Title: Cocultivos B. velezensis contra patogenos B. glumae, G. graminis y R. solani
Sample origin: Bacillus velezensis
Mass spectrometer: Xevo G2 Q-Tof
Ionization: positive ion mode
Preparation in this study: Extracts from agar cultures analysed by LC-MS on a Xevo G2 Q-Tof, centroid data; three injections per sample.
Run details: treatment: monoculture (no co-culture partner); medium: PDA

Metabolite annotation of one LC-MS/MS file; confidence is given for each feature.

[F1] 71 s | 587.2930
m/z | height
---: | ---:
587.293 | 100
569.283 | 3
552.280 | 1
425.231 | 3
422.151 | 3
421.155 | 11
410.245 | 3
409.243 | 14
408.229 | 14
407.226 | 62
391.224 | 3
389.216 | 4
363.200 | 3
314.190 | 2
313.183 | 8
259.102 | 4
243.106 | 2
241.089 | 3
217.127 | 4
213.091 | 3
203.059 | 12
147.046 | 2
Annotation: Best formula C31H35FN8O3 as [M+H]+; not identified further.

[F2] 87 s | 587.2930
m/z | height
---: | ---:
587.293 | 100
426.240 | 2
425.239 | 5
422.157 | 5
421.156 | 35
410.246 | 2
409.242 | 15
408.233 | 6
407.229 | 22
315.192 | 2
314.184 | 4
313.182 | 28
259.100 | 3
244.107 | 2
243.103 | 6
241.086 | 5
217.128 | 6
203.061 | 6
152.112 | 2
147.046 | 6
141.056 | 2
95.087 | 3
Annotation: Best formula C31H35FN8O3 as [M+H]+; not identified further.

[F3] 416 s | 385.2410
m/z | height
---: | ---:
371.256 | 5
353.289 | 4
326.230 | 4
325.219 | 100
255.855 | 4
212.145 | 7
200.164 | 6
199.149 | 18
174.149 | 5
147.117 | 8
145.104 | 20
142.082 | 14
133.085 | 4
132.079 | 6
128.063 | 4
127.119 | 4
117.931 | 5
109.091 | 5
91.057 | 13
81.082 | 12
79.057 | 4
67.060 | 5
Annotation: The ion is C24H33O4+. Confidence 0.94.
